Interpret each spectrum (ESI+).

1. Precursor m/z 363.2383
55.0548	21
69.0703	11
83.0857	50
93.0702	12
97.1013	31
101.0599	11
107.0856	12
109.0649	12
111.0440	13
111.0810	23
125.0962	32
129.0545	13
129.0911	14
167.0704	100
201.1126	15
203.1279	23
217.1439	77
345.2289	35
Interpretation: C18H35O7+; most likely C18H34O7 as [M+H]+. No structure assigned. Estimated probability 0.95. It comes off at 3.5 min.
Annotated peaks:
  217.1439 C11H21O4+
  203.1279 C10H19O4+
  201.1126 C10H17O4+
  167.0704 C9H11O3+
  129.0911 C7H13O2+
  129.0545 C6H9O3+
  125.0962 C8H13O+
  111.0810 C7H11O+
  111.0440 C6H7O2+
  109.0649 C7H9O+
  107.0856 C8H11+
  101.0599 C5H9O2+
  97.1013 C7H13+
  93.0702 C7H9+
  83.0857 C6H11+
  69.0703 C5H9+
  55.0548 C4H7+

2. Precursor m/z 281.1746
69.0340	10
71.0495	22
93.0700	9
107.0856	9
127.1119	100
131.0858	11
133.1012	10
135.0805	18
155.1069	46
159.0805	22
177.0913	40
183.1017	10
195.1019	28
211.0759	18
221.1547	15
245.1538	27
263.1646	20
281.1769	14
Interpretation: The ion is C16H25O4+. Estimated probability 0.99. It comes off at 3.5 min.
Annotated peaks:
  281.1769 C16H25O4+ precursor
  263.1646 C16H23O3+ (H2O lost)
  245.1538 C16H21O2+ (2 H2O lost)
  221.1547 C14H21O2+ (C2H4O2 lost)
  195.1019 C11H15O3+ (C5H10O lost)
  183.1017 C10H15O3+ (C6H10O lost)
  177.0913 C11H13O2+
  155.1069 C9H15O2+
  135.0805 C9H11O+
  133.1012 C10H13+
  131.0858 C10H11+
  127.1119 C8H15O+
  107.0856 C8H11+
  93.0700 C7H9+
  71.0495 C4H7O+
  69.0340 C4H5O+

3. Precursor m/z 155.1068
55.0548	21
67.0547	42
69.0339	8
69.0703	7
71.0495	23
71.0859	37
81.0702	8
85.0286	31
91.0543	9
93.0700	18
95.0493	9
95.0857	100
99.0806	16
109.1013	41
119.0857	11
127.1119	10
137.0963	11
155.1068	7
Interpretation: The ion is C9H15O2+. Estimated probability 1.00. It comes off at 3.5 min.
Annotated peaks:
  155.1068 C9H15O2+ precursor
  137.0963 C9H13O+ (H2O lost)
  127.1119 C8H15O+ (CO lost)
  119.0857 C9H11+ (2 H2O lost)
  109.1013 C8H13+ (CH2O2 lost)
  99.0806 C6H11O+ (C3H4O lost)
  95.0857 C7H11+ (C2H4O2 lost)
  95.0493 C6H7O+ (C3H8O lost)
  93.0700 C7H9+ (C2H6O2 lost)
  91.0543 C7H7+ (C2H8O2 lost)
  85.0286 C4H5O2+ (C5H10 lost)
  81.0702 C6H9+ (C3H6O2 lost)
  71.0859 C5H11+ (C4H4O2 lost)
  71.0495 C4H7O+ (C5H8O lost)
  69.0703 C5H9+ (C4H6O2 lost)
  69.0339 C4H5O+ (C5H10O lost)
  67.0547 C5H7+ (C4H8O2 lost)
  55.0548 C4H7+

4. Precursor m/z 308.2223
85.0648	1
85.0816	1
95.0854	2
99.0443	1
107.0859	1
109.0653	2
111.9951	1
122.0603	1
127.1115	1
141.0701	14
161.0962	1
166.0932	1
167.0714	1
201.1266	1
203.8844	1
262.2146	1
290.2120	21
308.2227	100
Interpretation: C18H30NO3+; most likely C18H29NO3 as [M+H]+. No structure assigned. Estimated probability 0.76. It comes off at 3.5 min.
Ranked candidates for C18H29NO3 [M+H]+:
  25% O=C(O)CC1(CN2CC3(CCCCC3)CC2=O)CCCCC1
  7% 12-(4-hydroxyanilino)dodecanoic acid, O=C(O)CCCCCCCCCCCNc1ccc(O)cc1
  3% CCC(=O)CCC=CCCC=CC=CC(=O)NCC(C)(C)O
  3% CCCCCCCCCCCNc1cc(C(=O)O)ccc1O
  62% not listed
Annotated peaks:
  308.2227 C18H30NO3+ precursor
  290.2120 C18H28NO2+ (H2O lost)
  167.0714 C9H11O3+
  161.0962 C11H13O+
  141.0701 C11H9+
  127.1115 C8H15O+
  122.0603 C7H8NO+
  109.0653 C7H9O+
  107.0859 C8H11+
  99.0443 C5H7O2+
  95.0854 C7H11+
  85.0648 C5H9O+

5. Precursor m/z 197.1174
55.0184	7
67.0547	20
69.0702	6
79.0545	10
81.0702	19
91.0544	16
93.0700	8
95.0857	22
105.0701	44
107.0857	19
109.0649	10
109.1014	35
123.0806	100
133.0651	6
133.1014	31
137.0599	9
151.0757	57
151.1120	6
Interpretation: The ion is C11H17O3+. Estimated probability 1.00. It comes off at 3.6 min.
Annotated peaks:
  151.1120 C10H15O+ (CH2O2 lost)
  151.0757 C9H11O2+ (C2H6O lost)
  137.0599 C8H9O2+ (C3H8O lost)
  133.1014 C10H13+ (CH2O2 + H2O lost)
  133.0651 C9H9O+ (C2H8O2 lost)
  123.0806 C8H11O+ (C3H6O2 lost)
  109.1014 C8H13+ (C3H4O3 lost)
  109.0649 C7H9O+ (C4H8O2 lost)
  107.0857 C8H11+ (C3H6O3 lost)
  105.0701 C8H9+ (C3H8O3 lost)
  95.0857 C7H11+
  93.0700 C7H9+
  91.0544 C7H7+
  81.0702 C6H9+
  79.0545 C6H7+
  69.0702 C5H9+
  67.0547 C5H7+
  55.0184 C3H3O+

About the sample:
Species: Homo sapiens
Acquired on: Q Exactive
Study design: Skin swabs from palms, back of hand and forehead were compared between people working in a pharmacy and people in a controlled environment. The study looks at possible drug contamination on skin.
Material: skin swab
Title: Pharm vs Control Skin study
Keywords: Skin, Metabolomics, Drugs
MassIVE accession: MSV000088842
